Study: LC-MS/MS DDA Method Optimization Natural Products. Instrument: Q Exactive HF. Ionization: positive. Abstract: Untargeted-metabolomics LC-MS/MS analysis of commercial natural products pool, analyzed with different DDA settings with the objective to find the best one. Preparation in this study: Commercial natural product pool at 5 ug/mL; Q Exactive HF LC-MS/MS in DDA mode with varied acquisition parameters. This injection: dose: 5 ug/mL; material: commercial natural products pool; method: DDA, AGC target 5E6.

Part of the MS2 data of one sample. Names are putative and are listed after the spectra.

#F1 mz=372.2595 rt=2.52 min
74.097 [10.3], 87.045 [3.2], 89.060 [100.0] = C4H9O2+, 91.058 [4.9], 103.040 [3.5],
107.070 [3.8], 130.086 [3.8], 133.086 [64.3] = C6H13O3+, 136.897 [2.6], 177.112 [14.1] = C8H17O4+ loss of C8H21NO4,
224.277 [4.5], 286.011 [3.6], 327.201 [12.9] = C14H31O8+ loss of C2H7N
#F2 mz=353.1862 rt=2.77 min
107.073 [6.2], 108.081 [6.0] = C7H10N+, 135.104 [4.4], 146.060 [5.9] = C9H8NO+, 158.060 [4.9] = C10H8NO+ loss of C11H17NO2,
160.076 [5.0] = C10H10NO+ loss of C11H15NO2, 168.081 [12.3] = C12H10N+ loss of C9H15NO3, 171.092 [7.7] = C11H11N2+ loss of C10H14O3, 186.055 [5.8] = C11H8NO2+ loss of C10H17NO, 186.091 [10.7] = C12H12NO+ loss of C9H13NO2,
214.086 [7.6] = C13H12NO2+ loss of C8H13NO, 218.081 [5.2] = C12H12NO3+ loss of C9H13N, 321.160 [100.0] = C20H21N2O2+ loss of CH4O, 353.186 [23.4] = precursor
#F3 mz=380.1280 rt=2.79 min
70.066 [6.5] = C4H8N+, 91.055 [4.7] = C7H7+, 106.066 [100.0] = C7H8N+, 114.056 [14.1] = C5H8NO2+, 121.011 [4.1] = C7H5S+,
134.060 [6.5] = C8H8NO+, 154.033 [5.0] = C7H8NOS+, 158.027 [7.6] = C6H8NO2S+, 178.087 [14.4] = C10H12NO2+, 198.022 [9.8] = C8H8NO3S+ loss of C9H14N2O2,
201.065 [4.0] = C11H9N2O2+ loss of C6H13NO3S, 201.102 [6.0] = C12H13N2O+ loss of C5H9NO4S, 230.049 [6.3] = C9H12NO4S+ loss of C8H10N2O, 331.076 [4.4] = C16H15N2O4S+ loss of CH7NO
#F4 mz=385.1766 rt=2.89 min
87.045 [9.6] = C4H7O2+, 89.060 [17.5], 103.039 [24.8] = C4H7O3+, 174.056 [10.2] = C10H8NO2+, 180.102 [4.8] = C10H14NO2+,
198.079 [18.9] = C12H10N2O+•, 211.087 [6.7] = C13H11N2O+ loss of C8H14O4, 212.128 [51.0] = C11H18NO3+ loss of C10H7NO2, 335.140 [6.3] = C20H19N2O3+ loss of CH6O2, 349.155 [7.3] = C21H21N2O3+ loss of 2 H2O,
367.165 [100.0] = C21H23N2O4+ loss of H2O, 367.218 [4.8], 368.174 [26.1] = C21H24N2O4+•, 385.176 [87.7] = precursor
#F5 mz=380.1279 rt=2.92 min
70.066 [10.8] = C4H8N+, 75.027 [3.4], 91.055 [4.3] = C7H7+, 106.065 [100.0] = C7H8N+, 114.055 [5.0] = C5H8NO2+,
116.053 [4.4] = C5H10NS+, 134.060 [7.0] = C8H8NO+, 151.087 [4.9] = C8H11N2O+, 154.032 [9.4] = C7H8NOS+, 160.043 [3.5],
178.086 [3.5], 186.058 [6.4] = C8H12NO2S+ loss of C9H10N2O3, 198.022 [19.4] = C8H8NO3S+ loss of C9H14N2O2, 230.048 [3.3]

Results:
F1 (372.2595): Likely formula C16H34O8 ([M+NH4]+, ion C16H38NO8+).
Candidates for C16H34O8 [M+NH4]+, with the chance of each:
- CCOCCOCCOCCOCCOCCOCCOCCO: 30%
- none of these: 70%
F2 (353.1862): Likely formula C21H24N2O3 ([M+H]+, ion C21H25N2O3+). (p = 0.99).
Candidates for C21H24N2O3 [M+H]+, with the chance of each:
- 16-hydroxytabersonine, CCC12C=CCN3CCC4(C(=C(C(=O)OC)C1)Nc1cc(O)ccc14)C32: 8%
- CCC12CC(C(=O)OC)C3=Nc4ccccc4C34CCN(CC3OC31)C42: 6%
- none of these: 86%
F3 (380.1280): Likely formula C17H21N3O5S ([M+H]+, ion C17H22N3O5S+). Class: Carboxylic acids and derivatives. (p = 0.94).
Candidates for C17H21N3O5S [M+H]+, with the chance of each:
- COC(=O)C(NC(=O)C(N)c1ccccc1)C1NC(C(=O)O)=C(C)CS1 (in silico): 7%
- COC1(NC(=O)C(N)c2ccccc2)C(=O)N2C(C(=O)O)C(C)(C)SC21: 6%
- none of these: 87%
F4 (385.1766): Likely formula C21H24N2O5 ([M+H]+, ion C21H25N2O5+).
F5 (380.1279): Likely formula C17H21N3O5S ([M+H]+, ion C17H22N3O5S+). Class: Carboxylic acids and derivatives. (p = 0.96).
Candidates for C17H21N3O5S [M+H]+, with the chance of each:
- COC(=O)C(NC(=O)C(N)c1ccccc1)C1NC(C(=O)O)=C(C)CS1 (in silico): 7%
- COC1(NC(=O)C(N)c2ccccc2)C(=O)N2C(C(=O)O)C(C)(C)SC21: 6%
- none of these: 87%
